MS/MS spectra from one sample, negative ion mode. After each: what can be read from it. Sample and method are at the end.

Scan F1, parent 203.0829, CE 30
moz:72.009, intensity:196, assignment:C2H2NO2-
moz:74.025, intensity:382, assignment:C2H4NO2- glycinate
moz:116.050, intensity:809, assignment:C8H6N- (*c1c[nH]c2ccccc12)
moz:142.066, intensity:251, assignment:C10H8N- (loss of CH3NO2)
moz:145.912, intensity:50
moz:159.093, intensity:231, assignment:C10H11N2- (loss of CO2)
moz:203.083, intensity:999, assignment:C11H11N2O2- precursor
Annotation: [M-H]- of Tryptophan (C11H12N2O2); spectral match. NC(Cc1c[nH]c2ccccc12)C(=O)O. Compound class: Organoheterocyclic compounds / Indoles and derivatives. Eluted at 224 s.

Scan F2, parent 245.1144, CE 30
moz:109.016, intensity:51
moz:113.035, intensity:177, assignment:C4H5N2O2-
moz:114.056, intensity:280, assignment:C5H8NO2-
moz:130.087, intensity:999, assignment:C6H12NO2-
moz:140.071, intensity:143, assignment:C7H10NO2-
moz:152.996, intensity:31
moz:156.103, intensity:63, assignment:C8H14NO2- (loss of C2H3NO3)
moz:166.088, intensity:59, assignment:C9H12NO2- (loss of CH5NO3)
moz:183.113, intensity:200, assignment:C9H15N2O2- (loss of CH2O3)
moz:210.077, intensity:170, assignment:C10H12NO4- (loss of H2O + NH3)
moz:227.104, intensity:512, assignment:C10H15N2O4- (loss of H2O)
Annotation: Likely formula C10H18N2O5 ([M-H]-, ion C10H17N2O5-). Class: Carboxylic acids and derivatives. (p = 0.99). Eluted at 227 s.
Chance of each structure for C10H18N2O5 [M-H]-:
  aspartylleucine, CC(C)CC(NC(=O)C(N)CC(=O)O)C(=O)O, p=0.16
  Asp-Ile, CCC(C)C(NC(=O)C(N)CC(=O)O)C(=O)O, p=0.14
  none of these, p=0.70

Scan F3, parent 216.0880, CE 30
moz:61.988, intensity:242
moz:68.982, intensity:135
moz:68.986, intensity:125
moz:86.061, intensity:127, assignment:C4H8NO-
moz:87.045, intensity:754, assignment:C4H7O2-
moz:102.056, intensity:640, assignment:C4H8NO2-
moz:124.856, intensity:65
moz:128.035, intensity:999, assignment:C5H6NO3- (loss of C4H8O2)
moz:128.108, intensity:254, assignment:C7H14NO- (loss of C2O4)
moz:144.009, intensity:159
moz:146.046, intensity:168, assignment:C5H8NO4- (loss of C4H6O)
moz:159.937, intensity:196
moz:172.098, intensity:495, assignment:C8H14NO3- (loss of CO2)
moz:172.991, intensity:142
moz:174.078, intensity:72
moz:198.077, intensity:388, assignment:C9H12NO4- (loss of H2O)
moz:216.088, intensity:807, assignment:C9H14NO5- precursor
Annotation: Ion formula C9H14NO5-; adduct and structure open. Class: Carboxylic acids and derivatives. (p = 1.00). Eluted at 235 s.

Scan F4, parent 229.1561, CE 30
moz:69.041, intensity:18
moz:69.045, intensity:59
moz:95.005, intensity:17
moz:100.063, intensity:18
moz:116.072, intensity:269, assignment:C5H10NO2-
moz:144.025, intensity:19
moz:153.004, intensity:18
moz:185.166, intensity:245, assignment:C10H21N2O- (loss of CO2)
moz:229.156, intensity:999, assignment:C11H21N2O3- precursor
Annotation: Likely formula C11H22N2O3 ([M-H]-, ion C11H21N2O3-). Class: Carboxylic acids and derivatives. (p = 0.98). Eluted at 243 s.
Chance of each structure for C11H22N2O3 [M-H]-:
  Leucylvaline, CC(C)CC(N)C(=O)NC(C(=O)O)C(C)C, p=0.26
  H-Ile-Val-OH, CCC(C)C(N)C(=O)NC(C(=O)O)C(C)C, p=0.12
  none of these, p=0.62

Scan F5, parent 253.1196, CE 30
moz:61.988, intensity:31
moz:94.030, intensity:442, assignment:C5H4NO-
moz:103.920, intensity:44
moz:124.040, intensity:712, assignment:C6H6NO2-
moz:128.072, intensity:49, assignment:C6H10NO2-
moz:223.109, intensity:76, assignment:C11H15N2O3- (loss of CH2O)
moz:253.119, intensity:999, assignment:C12H17N2O4- precursor
Annotation: Likely formula C12H18N2O4 ([M-H]-, ion C12H17N2O4-). (p = 1.00). Eluted at 244 s.
Chance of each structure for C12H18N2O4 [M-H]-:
  pyrraline, NC(CCCCn1c(C=O)ccc1CO)C(=O)O, p=0.23
  Pyridosine, Cc1cc(=O)c(O)cn1CCCCC(N)C(=O)O, p=0.06
  NC(CCCC[n+]1cc([O-])cc(CO)c1)C(=O)O, p=0.03
  CCCCC(Nn1c(C=O)ccc1CO)C(=O)O, p=0.03
  none of these, p=0.65

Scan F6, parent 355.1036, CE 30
moz:59.014, intensity:44, assignment:C2H3O2-
moz:68.921, intensity:33
moz:68.925, intensity:66
moz:73.029, intensity:71, assignment:C3H5O2-
moz:83.050, intensity:38
moz:93.034, intensity:257, assignment:C6H5O-
moz:99.045, intensity:250, assignment:C5H7O2-
moz:109.029, intensity:36
moz:111.045, intensity:302, assignment:C6H7O2-
moz:113.024, intensity:76, assignment:C5H5O3-
moz:137.061, intensity:202, assignment:C8H9O2-
moz:143.035, intensity:376, assignment:C6H7O4-
moz:155.035, intensity:97, assignment:C7H7O4-
moz:173.045, intensity:844, assignment:C7H9O5-
moz:181.051, intensity:999, assignment:C9H9O4-
moz:191.056, intensity:126, assignment:C7H11O6-
moz:355.103, intensity:620, assignment:C16H19O9- precursor
Annotation: Ion formula C16H19O9-; adduct and structure open. (p = 1.00). Eluted at 251 s.

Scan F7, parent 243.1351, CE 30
moz:58.030, intensity:31
moz:68.922, intensity:42
moz:72.045, intensity:70, assignment:C3H6NO-
moz:98.025, intensity:999, assignment:C4H4NO2-
moz:131.037, intensity:30
moz:138.056, intensity:51, assignment:C7H8NO2-
moz:225.124, intensity:582, assignment:C11H17N2O3- (loss of H2O)
moz:243.135, intensity:209, assignment:C11H19N2O4- precursor
Annotation: Likely formula C11H20N2O4 ([M-H]-, ion C11H19N2O4-). (p = 0.99). Eluted at 251 s.
Chance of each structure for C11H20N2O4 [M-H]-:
  4-(3-morpholin-4-ylpropylamino)-4-oxobutanoic acid, O=C(O)CCC(=O)NCCCN1CCOCC1, p=0.23
  CC(=O)NCCCCCNC(=O)CCC(=O)O (in silico), p=0.03
  none of these, p=0.74

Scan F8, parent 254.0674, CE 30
moz:94.030, intensity:194, assignment:C5H4NO-
moz:124.040, intensity:999, assignment:C6H6NO2-
moz:210.077, intensity:81, assignment:C10H12NO4- (loss of CO2)
moz:254.067, intensity:182, assignment:C11H12NO6- precursor
Annotation: Likely formula C11H13NO6 ([M-H]-, ion C11H12NO6-). (p = 0.98). Eluted at 259 s.
Chance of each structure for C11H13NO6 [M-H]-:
  O=Cc1ccc(CO)n1C(CCC(=O)O)C(=O)O (in silico), p=0.19
  2-(3-hydroxy-2-methyl-4-oxo-1-pyridinyl)pentanedioic acid, Cc1c(O)c(=O)ccn1C(CCC(=O)O)C(=O)O, p=0.03
  none of these, p=0.78

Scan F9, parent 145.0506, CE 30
moz:83.050, intensity:113, assignment:C5H7O- (loss of CH2O3)
moz:101.061, intensity:999, assignment:C5H9O2- (loss of CO2)
moz:127.040, intensity:75, assignment:C6H7O3- (loss of H2O)
moz:145.051, intensity:319, assignment:C6H9O4- precursor
Annotation: Ion formula C6H9O4-; adduct and structure open. Class: Fatty Acyls. (p = 1.00). Eluted at 265 s.

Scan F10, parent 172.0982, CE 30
moz:56.009, intensity:48
moz:72.045, intensity:422, assignment:C3H6NO-
moz:98.061, intensity:116, assignment:C5H8NO- (loss of C3H6O2)
moz:116.072, intensity:759, assignment:C5H10NO2- (loss of C3H4O)
moz:128.108, intensity:801, assignment:C7H14NO- (loss of CO2)
moz:159.005, intensity:54
moz:172.098, intensity:999, assignment:C8H14NO3- precursor
Annotation: Ion formula C8H14NO3-; adduct and structure open. (p = 1.00). Eluted at 265 s.

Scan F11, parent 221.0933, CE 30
moz:73.041, intensity:999, assignment:C2H5N2O-
moz:115.004, intensity:33
moz:147.045, intensity:210, assignment:C9H7O2- (loss of C2H6N2O)
moz:164.072, intensity:290, assignment:C9H10NO2- (loss of C2H3NO)
moz:177.103, intensity:33
moz:221.093, intensity:620, assignment:C11H13N2O3- precursor
Annotation: Ion formula C11H13N2O3-; adduct and structure open. Class: Carboxylic acids and derivatives. (p = 1.00). Eluted at 269 s.

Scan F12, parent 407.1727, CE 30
moz:61.988, intensity:68
moz:72.009, intensity:35
moz:74.025, intensity:65, assignment:C2H4NO2-
moz:116.050, intensity:171, assignment:C8H6N-
moz:142.066, intensity:59, assignment:C10H8N-
moz:159.092, intensity:51, assignment:C10H11N2-
moz:181.051, intensity:68, assignment:C9H9O4-
moz:203.083, intensity:999, assignment:C11H11N2O2-
moz:204.086, intensity:32
Annotation: Ion formula C22H23N4O4-; adduct and structure open. Class: Carboxylic acids and derivatives. (p = 0.99). Eluted at 269 s.

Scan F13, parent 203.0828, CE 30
moz:72.009, intensity:234, assignment:C2H2NO2-
moz:74.025, intensity:322, assignment:C2H4NO2- glycinate
moz:116.050, intensity:863, assignment:C8H6N- (*c1c[nH]c2ccccc12)
moz:117.054, intensity:28
moz:130.066, intensity:26, assignment:C9H8N- (*Cc1c[nH]c2ccccc12)
moz:142.066, intensity:242, assignment:C10H8N- (loss of CH3NO2)
moz:159.093, intensity:251, assignment:C10H11N2- (loss of CO2)
moz:186.056, intensity:51, assignment:C11H8NO2- (loss of NH3)
moz:203.082, intensity:999, assignment:C11H11N2O2- precursor
Annotation: Neutral formula C11H12N2O2 ([M-H]-); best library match Tryptophan, SMILES NC(Cc1c[nH]c2ccccc12)C(=O)O. Eluted at 270 s.

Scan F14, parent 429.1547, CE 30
moz:61.988, intensity:79
moz:68.878, intensity:44
moz:72.009, intensity:45, assignment:C2H2NO2-
moz:74.025, intensity:72, assignment:C2H4NO2-
moz:116.050, intensity:284, assignment:C8H6N-
moz:130.066, intensity:71, assignment:C9H8N-
moz:142.067, intensity:51, assignment:C10H8N-
moz:159.093, intensity:106, assignment:C10H11N2-
moz:203.083, intensity:999, assignment:C11H11N2O2-
moz:204.086, intensity:38
moz:225.065, intensity:593, assignment:C11H10N2NaO2-
moz:429.154, intensity:803, assignment:C22H22N4NaO4- precursor
Annotation: Ion formula C22H22N4NaO4-; adduct and structure open. Another ion of the same compound would help confirm this. (p = 0.97). Eluted at 272 s.

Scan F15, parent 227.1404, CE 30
moz:66.035, intensity:21
moz:82.066, intensity:159, assignment:C5H8N-
moz:84.082, intensity:43, assignment:C5H10N-
moz:96.045, intensity:42, assignment:C5H6NO-
moz:112.077, intensity:59, assignment:C6H10NO-
moz:114.056, intensity:568, assignment:C5H8NO2-
moz:183.114, intensity:61, assignment:C9H15N2O2- (loss of C2H4O)
moz:183.150, intensity:30, assignment:C10H19N2O- (loss of CO2)
moz:227.140, intensity:999, assignment:C11H19N2O3- precursor
Annotation: Ion formula C11H19N2O3-; adduct and structure open. Class: Carboxylic acids and derivatives. (p = 1.00). Eluted at 279 s.

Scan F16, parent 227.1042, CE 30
moz:82.066, intensity:305, assignment:C5H8N-
moz:84.082, intensity:74, assignment:C5H10N-
moz:96.045, intensity:61, assignment:C5H6NO-
moz:97.040, intensity:36
moz:112.077, intensity:109, assignment:C6H10NO-
moz:114.056, intensity:999, assignment:C5H8NO2-
moz:183.114, intensity:368, assignment:C9H15N2O2- (loss of CO2)
moz:183.150, intensity:36
moz:184.043, intensity:57
moz:227.106, intensity:229
Annotation: Likely formula C10H16N2O4 ([M-H]-, ion C10H15N2O4-). Class: Carboxylic acids and derivatives. (p = 0.98). Eluted at 281 s.

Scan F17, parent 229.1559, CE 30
moz:51.933, intensity:23
moz:52.069, intensity:17
moz:62.010, intensity:18
moz:100.040, intensity:42, assignment:C4H6NO2-
moz:115.087, intensity:43, assignment:C5H11N2O-
moz:116.050, intensity:36, assignment:C8H6N-
moz:130.087, intensity:202, assignment:C6H12NO2- (loss of C5H9NO)
moz:175.068, intensity:21
moz:183.112, intensity:28
moz:185.108, intensity:23
moz:185.166, intensity:304, assignment:C10H21N2O- (loss of CO2)
moz:196.107, intensity:24
moz:221.954, intensity:19
moz:229.156, intensity:999, assignment:C11H21N2O3- precursor
Annotation: Likely formula C11H22N2O3 ([M-H]-, ion C11H21N2O3-). Class: Carboxylic acids and derivatives. (p = 0.97). Eluted at 290 s.
Chance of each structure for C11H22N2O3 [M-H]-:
  Valylleucine, CC(C)CC(NC(=O)C(N)C(C)C)C(=O)O, p=0.13
  ValylIsoleucine, CCC(C)C(NC(=O)C(N)C(C)C)C(=O)O, p=0.09
  none of these, p=0.78

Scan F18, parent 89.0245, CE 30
moz:60.993, intensity:34, assignment:CHO3- (loss of C2H4)
moz:71.014, intensity:27, assignment:C3H3O2- (loss of H2O)
moz:87.008, intensity:20
moz:89.024, intensity:999, assignment:C3H5O3- precursor
Annotation: Ion formula C3H5O3-; adduct and structure open. Possibly formed in the source. (p = 0.99). Eluted at 291 s.

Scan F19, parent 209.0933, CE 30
moz:66.035, intensity:999, assignment:C4H4N-
moz:94.030, intensity:199, assignment:C5H4NO-
moz:165.104, intensity:38
Annotation: Likely formula C10H14N2O3 ([M-H]-, ion C10H13N2O3-). (p = 0.97). Eluted at 295 s.
Chance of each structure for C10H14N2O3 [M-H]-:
  3-methyl-2-(1H-pyrrole-2-carbonylamino)butanoic acid, CC(C)C(NC(=O)c1ccc[nH]1)C(=O)O, p=0.40
  1-(6-hydroxy-3-pyridyl)-4-(methylamino)butan-1-one, CNCCCC(=O)c1ccc(O)nc1O, p=0.05
  CC(C)C(N)C(=O)n1cccc1C(=O)O (in silico), p=0.03
  none of these, p=0.52

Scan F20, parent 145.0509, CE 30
moz:66.909, intensity:90
moz:68.004, intensity:635
moz:101.061, intensity:999, assignment:C5H9O2- (loss of CO2)
moz:127.039, intensity:144, assignment:C6H7O3- (loss of H2O)
moz:145.051, intensity:271, assignment:C6H9O4- precursor
Annotation: Ion formula C6H9O4-; adduct and structure open. (p = 1.00). Eluted at 304 s.

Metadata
Mass spectrometer: Thermo Scientific Q Exactive Plus
Accession: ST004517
